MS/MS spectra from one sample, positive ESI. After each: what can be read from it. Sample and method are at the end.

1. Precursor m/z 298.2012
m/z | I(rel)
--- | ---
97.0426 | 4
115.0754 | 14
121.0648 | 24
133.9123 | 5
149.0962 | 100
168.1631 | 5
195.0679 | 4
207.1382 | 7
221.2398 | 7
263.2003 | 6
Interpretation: Peaks explained: 149.0962 C10H13O+, 121.0648 C8H9O+, 115.0754 C6H11O2+. Ion formula C16H28NO4+; adduct and structure open. RT 19.1 min.

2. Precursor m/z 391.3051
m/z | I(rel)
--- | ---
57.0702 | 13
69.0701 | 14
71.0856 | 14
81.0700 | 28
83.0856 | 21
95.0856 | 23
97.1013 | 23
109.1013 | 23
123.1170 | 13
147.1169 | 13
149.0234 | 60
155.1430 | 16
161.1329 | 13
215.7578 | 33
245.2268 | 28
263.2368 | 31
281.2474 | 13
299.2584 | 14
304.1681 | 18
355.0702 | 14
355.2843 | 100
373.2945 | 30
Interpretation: Fragments: 373.2945 C21H41O5+, 355.2843 C21H39O4+, 263.2368 C18H31O+, 245.2268 C18H29+, 97.1013 C7H13+, 81.0700 C6H9+. Likely formula C21H42O6 ([M+H]+, ion C21H43O6+). Class: Fatty Acyls. RT 19.1 min.

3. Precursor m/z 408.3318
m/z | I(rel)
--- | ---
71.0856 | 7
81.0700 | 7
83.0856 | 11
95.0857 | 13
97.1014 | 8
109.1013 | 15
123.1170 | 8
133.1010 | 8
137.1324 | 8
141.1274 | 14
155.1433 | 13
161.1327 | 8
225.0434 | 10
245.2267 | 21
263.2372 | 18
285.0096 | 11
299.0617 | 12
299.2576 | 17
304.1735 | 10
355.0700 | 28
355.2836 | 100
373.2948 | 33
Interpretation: Ion formula C21H46NO6+; adduct and structure open. This ion alone may not settle the call. RT 19.1 min.

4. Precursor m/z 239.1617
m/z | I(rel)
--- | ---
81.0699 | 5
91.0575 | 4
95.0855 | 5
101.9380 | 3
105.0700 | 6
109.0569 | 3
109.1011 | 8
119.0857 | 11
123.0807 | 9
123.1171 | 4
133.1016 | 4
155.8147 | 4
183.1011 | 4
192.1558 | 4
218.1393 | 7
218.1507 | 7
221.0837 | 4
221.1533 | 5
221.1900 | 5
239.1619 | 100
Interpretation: Likely formula C12H24O3 ([M+Na]+, ion C12H24NaO3+). This ion alone may not settle the call. RT 19.2 min.

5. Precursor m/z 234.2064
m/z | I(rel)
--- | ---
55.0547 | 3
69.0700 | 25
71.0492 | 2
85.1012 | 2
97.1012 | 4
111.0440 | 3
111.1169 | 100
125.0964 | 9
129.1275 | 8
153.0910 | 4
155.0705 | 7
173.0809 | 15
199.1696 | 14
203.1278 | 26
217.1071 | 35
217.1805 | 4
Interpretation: Fragments: 217.1805 C12H25O3+, 199.1696 C12H23O2+, 129.1275 C8H17O+, 125.0964 C8H13O+, 111.1169 C8H15+, 69.0700 C5H9+. Likely formula C12H24O3 ([M+NH4]+, ion C12H28NO3+). RT 19.2 min.

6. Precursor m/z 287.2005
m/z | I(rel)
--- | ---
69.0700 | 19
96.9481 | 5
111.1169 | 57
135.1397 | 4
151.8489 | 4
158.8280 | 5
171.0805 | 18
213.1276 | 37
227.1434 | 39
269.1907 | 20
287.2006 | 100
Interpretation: Likely formula C19H26O2 ([M+H]+, ion C19H27O2+). RT 19.7 min.

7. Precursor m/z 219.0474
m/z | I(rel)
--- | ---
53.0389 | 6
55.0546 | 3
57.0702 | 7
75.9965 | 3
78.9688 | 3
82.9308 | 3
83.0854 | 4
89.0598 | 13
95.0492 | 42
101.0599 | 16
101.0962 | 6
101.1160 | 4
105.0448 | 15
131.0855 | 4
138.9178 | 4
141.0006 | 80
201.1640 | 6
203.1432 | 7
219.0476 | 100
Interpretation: Main product ions: 141.0006 C6H5O2S+, 131.0855 C10H11+, 95.0492 C6H7O+, 53.0389 C4H5+. Ion formula C12H11O2S+; adduct and structure open. RT 19.9 min.

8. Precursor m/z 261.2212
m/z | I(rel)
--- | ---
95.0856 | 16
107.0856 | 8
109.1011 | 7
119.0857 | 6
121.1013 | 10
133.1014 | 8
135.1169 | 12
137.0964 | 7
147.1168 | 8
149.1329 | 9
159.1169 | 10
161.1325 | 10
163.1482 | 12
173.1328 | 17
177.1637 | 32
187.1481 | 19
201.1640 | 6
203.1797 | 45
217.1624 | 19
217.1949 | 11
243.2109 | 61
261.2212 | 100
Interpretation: Peaks explained: 243.2109 C18H27+, 203.1797 C15H23+, 177.1637 C13H21+. Ion formula C18H29O+; adduct and structure open. RT 20.1 min.

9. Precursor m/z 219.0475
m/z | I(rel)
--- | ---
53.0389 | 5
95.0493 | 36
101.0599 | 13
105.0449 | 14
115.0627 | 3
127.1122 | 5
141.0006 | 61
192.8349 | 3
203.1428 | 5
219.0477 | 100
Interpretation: Fragment formulas: 141.0006 C6H5O2S+, 95.0493 C6H7O+, 53.0389 C4H5+. Ion formula C12H11O2S+; adduct and structure open. Class: Benzene and substituted derivatives. RT 20.3 min.

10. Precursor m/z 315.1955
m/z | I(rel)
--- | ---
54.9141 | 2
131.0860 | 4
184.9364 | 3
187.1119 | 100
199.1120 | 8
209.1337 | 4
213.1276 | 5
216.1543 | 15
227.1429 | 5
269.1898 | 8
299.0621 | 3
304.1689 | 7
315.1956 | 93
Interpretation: The precursor loses CH2O2 (formic acid (or H2O + CO)) to 269.1898. Level 3: C20H26O3 | [M+H]+ | 1,4a-dimethyl-9-oxo-7-propan-2-yl-3,4,10,10a-tetrahydro-2H-phenanthrene-1-carboxylic acid or isomer | CC(C)c1ccc2c(c1)C(=O)CC1C(C)(C(=O)O)CCCC21C. RT 20.5 min.

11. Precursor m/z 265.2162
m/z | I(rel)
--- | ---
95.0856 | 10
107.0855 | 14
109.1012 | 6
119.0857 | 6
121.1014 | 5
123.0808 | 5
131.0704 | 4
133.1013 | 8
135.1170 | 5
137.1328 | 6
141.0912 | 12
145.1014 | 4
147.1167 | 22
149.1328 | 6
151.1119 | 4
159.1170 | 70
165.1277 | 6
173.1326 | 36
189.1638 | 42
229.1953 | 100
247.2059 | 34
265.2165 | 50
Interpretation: Ion formula C17H29O2+; adduct and structure open. RT 20.9 min.

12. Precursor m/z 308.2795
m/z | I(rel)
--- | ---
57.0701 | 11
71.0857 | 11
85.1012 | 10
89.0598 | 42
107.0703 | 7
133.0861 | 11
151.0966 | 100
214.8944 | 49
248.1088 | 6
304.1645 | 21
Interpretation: Main product ions: 151.0966 C6H15O4+, 85.1012 C6H13+, 71.0857 C5H11+, 57.0701 C4H9+. Likely formula C16H34O4 ([M+NH4]+, ion C16H38NO4+). RT 21.1 min.
Ranked candidates for C16H34O4 [M+NH4]+: 2-[2-(2-decoxyethoxy)ethoxy]ethanol, CCCCCCCCCCOCCOCCOCCO 0.46; 2-[2-(2-decan-2-yloxyethoxy)ethoxy]ethanol, CCCCCCCCC(C)OCCOCCOCCO 0.14; other 0.40

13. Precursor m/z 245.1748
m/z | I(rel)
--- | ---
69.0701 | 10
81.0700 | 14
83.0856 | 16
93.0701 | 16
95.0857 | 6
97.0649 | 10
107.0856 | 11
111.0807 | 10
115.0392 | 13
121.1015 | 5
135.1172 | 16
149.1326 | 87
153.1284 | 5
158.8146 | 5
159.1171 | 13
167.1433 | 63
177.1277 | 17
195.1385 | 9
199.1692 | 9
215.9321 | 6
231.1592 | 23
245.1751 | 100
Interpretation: Main product ions: 231.1592 C12H23O4+, 167.1433 C11H19O+, 149.1326 C11H17+. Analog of 10-Methoxy-10-oxodecanoic acid (COC(=O)CCCCCCCCC(=O)O); mass difference +28.0313, +C2H4. Formula C13H24O4, [M+H]+. The scaffold is a hypothesis. RT 21.7 min.

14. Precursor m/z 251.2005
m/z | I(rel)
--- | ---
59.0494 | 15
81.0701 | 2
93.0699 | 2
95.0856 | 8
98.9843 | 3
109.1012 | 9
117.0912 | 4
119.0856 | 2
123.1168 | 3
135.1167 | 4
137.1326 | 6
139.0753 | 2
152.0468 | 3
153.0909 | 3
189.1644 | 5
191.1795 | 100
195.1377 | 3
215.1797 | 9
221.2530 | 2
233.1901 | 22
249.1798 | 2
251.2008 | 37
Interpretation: Neutral losses: H2O (water) to 233.1901. [M+H]+ of Sclareolide (C16H26O2); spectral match. CC1(C)CCCC2(C)C1CCC1(C)OC(=O)CC12. RT 21.8 min.

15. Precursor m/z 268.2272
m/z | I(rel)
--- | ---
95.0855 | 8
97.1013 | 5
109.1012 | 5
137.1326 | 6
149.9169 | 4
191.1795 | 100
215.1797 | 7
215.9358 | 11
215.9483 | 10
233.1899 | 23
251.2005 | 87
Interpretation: Fragment formulas: 251.2005 C16H27O2+, 233.1899 C16H25O+, 215.1797 C16H23+, 191.1795 C14H23+, 137.1326 C10H17+, 95.0855 C7H11+. Ion formula C16H30NO2+; adduct and structure open. RT 21.8 min.

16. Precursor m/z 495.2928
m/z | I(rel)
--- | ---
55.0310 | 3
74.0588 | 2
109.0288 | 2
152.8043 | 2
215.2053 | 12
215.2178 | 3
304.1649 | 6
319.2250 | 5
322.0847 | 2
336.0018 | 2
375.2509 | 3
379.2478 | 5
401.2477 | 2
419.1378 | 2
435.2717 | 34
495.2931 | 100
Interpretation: Assigned ions: 435.2717 C23H40NaO6+, 319.2250 C18H32NaO3+. Likely formula C25H44O8 ([M+Na]+, ion C25H44NaO8+). Class: Fatty Acyls. RT 21.9 min.

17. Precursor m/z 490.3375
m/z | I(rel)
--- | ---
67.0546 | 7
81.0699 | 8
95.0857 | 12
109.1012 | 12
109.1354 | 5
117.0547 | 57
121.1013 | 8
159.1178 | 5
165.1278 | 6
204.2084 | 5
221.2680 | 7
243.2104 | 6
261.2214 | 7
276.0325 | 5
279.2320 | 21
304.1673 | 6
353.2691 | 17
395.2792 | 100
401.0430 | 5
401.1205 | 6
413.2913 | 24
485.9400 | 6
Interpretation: Fragment formulas: 395.2792 C23H39O5+, 117.0547 C5H9O3+. Likely formula C25H44O8 ([M+NH4]+, ion C25H48NO8+). RT 21.9 min.

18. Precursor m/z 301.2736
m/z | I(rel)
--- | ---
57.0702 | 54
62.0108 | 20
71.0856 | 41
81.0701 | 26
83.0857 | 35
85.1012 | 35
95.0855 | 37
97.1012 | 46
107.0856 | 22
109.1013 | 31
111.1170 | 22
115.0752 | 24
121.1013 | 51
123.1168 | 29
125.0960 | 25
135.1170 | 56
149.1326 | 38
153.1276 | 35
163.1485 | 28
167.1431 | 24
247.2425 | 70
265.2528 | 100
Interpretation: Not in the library, but it fragments like 16-hydroxypalmitic acid (O=C(O)CCCCCCCCCCCCCCCO) offset by +28.0313 = +C2H4. Formula C18H36O3, [M+H]+. Reads as C2H4 more (chain two carbons longer, or two methyls). The link is tentative. RT 22.4 min.

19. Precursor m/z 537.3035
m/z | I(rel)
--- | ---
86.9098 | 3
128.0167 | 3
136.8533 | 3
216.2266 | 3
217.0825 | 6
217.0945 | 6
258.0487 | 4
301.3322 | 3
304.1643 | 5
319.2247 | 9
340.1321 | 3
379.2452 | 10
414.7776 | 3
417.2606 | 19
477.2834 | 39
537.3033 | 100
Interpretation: Likely formula C27H46O9 ([M+Na]+, ion C27H46NaO9+). This ion alone may not settle the call. RT 22.7 min.

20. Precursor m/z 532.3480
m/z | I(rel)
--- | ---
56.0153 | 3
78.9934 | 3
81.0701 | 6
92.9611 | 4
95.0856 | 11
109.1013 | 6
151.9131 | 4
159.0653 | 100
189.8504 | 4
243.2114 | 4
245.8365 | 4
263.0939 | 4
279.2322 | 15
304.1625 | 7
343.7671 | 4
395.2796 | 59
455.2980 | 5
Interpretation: Fragments: 395.2796 C23H39O5+, 159.0653 C7H11O4+. Likely formula C27H46O9 ([M+NH4]+, ion C27H50NO9+). RT 22.8 min.

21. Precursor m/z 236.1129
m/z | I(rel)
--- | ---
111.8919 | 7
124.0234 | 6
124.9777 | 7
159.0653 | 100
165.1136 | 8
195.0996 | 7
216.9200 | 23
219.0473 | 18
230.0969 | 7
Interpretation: Ion formula C9H18NO6+; adduct and structure open. RT 22.9 min.
Ranked candidates for C9H14O6 [M+NH4]+: triacetin, CC(=O)OCC(COC(C)=O)OC(C)=O 0.37; other 0.63

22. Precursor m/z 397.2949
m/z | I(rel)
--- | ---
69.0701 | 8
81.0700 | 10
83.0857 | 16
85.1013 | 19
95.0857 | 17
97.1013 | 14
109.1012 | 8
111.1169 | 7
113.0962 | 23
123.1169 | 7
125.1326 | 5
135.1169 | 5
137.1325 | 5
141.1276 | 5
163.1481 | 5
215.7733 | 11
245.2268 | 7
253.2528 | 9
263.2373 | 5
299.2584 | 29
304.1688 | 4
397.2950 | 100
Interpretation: Fragments: 299.2584 C18H35O3+, 113.0962 C7H13O+. Ion formula C23H41O5+; adduct and structure open. RT 23.4 min.

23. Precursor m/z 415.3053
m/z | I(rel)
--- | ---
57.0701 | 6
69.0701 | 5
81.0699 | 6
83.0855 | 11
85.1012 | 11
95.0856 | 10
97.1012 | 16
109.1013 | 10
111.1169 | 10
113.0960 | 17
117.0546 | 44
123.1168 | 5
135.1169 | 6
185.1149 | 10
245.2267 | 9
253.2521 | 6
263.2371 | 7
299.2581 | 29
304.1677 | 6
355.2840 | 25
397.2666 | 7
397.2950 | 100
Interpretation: Fragments: 397.2950 C23H41O5+, 355.2840 C21H39O4+, 299.2581 C18H35O3+, 117.0546 C5H9O3+, 113.0960 C7H13O+, 97.1012 C7H13+. Likely formula C23H42O6 ([M+H]+, ion C23H43O6+). RT 23.4 min.

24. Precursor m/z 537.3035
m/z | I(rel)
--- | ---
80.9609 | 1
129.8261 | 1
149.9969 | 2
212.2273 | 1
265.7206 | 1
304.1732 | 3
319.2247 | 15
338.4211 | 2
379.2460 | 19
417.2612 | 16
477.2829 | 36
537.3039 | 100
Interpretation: Peaks explained: 477.2829 C25H42NaO7+, 379.2460 C20H36NaO5+. Likely formula C27H46O9 ([M+Na]+, ion C27H46NaO9+). RT 23.4 min.

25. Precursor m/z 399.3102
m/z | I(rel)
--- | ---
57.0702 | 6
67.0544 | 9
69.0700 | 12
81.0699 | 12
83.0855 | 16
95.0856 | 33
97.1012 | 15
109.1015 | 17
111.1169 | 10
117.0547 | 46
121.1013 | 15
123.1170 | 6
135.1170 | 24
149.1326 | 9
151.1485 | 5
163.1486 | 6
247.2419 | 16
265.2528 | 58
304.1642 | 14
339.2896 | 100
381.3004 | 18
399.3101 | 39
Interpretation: Peaks explained: 381.3004 C23H41O4+, 339.2896 C21H39O3+, 265.2528 C18H33O+, 135.1170 C10H15+, 117.0547 C5H9O3+, 95.0856 C7H11+. Ion formula C23H43O5+; adduct and structure open. Class: Glycerolipids. RT 23.7 min.

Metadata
Acquired on: Q Exactive HF
Run type: blank
Method: positive mode LC-MS/MS, Q Exactive HF
Study: DOM Interlab-LCMS 2021 - Lab24
